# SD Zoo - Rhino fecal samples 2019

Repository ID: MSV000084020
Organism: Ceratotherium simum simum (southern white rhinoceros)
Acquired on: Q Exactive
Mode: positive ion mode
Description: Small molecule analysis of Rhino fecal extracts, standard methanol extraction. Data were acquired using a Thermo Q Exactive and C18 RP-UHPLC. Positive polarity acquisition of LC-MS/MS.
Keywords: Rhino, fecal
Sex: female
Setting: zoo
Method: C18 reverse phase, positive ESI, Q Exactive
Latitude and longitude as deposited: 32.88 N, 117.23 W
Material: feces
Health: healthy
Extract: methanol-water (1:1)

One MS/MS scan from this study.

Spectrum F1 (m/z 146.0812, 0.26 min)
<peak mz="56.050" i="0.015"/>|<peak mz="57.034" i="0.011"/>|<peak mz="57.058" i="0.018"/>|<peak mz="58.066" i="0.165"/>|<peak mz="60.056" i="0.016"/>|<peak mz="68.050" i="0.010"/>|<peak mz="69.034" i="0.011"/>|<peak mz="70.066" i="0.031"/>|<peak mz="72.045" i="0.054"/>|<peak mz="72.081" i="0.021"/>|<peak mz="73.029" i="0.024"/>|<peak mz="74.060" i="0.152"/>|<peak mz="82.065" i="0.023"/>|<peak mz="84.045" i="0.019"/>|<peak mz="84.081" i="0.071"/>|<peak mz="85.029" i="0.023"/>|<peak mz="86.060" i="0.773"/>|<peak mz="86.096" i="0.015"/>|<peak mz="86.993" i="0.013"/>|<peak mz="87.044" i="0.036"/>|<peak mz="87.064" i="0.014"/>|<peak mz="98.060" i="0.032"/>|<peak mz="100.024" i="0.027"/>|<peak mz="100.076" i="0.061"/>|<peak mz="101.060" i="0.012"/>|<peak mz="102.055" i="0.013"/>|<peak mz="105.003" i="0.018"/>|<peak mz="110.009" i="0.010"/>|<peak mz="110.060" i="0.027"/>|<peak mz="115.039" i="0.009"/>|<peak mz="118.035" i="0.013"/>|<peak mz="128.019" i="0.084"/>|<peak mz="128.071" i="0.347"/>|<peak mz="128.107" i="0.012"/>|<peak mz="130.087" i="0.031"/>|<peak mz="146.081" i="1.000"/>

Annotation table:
F1 (146.0812): Composition C6H12NO3+; not identified further. Estimated probability 0.99.
Structure candidates for C6H13NO4 [M+H-H2O]+, most likely first: 7% 3-(methylamino)oxane-2,4,5-triol, CNC1C(O)OCC(O)C1O (in silico); 5% 2,3,4-trihydroxy-5-(methylamino)pentanal, CNCC(O)C(O)C(O)C=O; 3% 4-(methylamino)oxane-2,3,5-triol, CNC1C(O)COC(O)C1O; 3% 5-(methylaminomethyl)oxolane-2,3,4-triol, CNCC1OC(O)C(O)C1O; 3% CNC(C=O)C(O)C(O)CO (in silico); 79% something else
Assigned peaks: 146.081 precursor; 128.071 C6H10NO2+ loss of H2O; 100.076 C5H10NO+ loss of CH2O2; 98.060 C5H8NO+ loss of CH4O2; 87.044 C4H7O2+ loss of C2H5NO; 86.060 C4H8NO+ loss of C2H4O2; 84.081 C5H10N+ loss of CH2O3; 74.060 C3H8NO+ loss of C3H4O2; 72.045 C3H6NO+ loss of C3H6O2; 70.066 C4H8N+ loss of C2H4O3; 58.066 C3H8N+ loss of C3H4O3
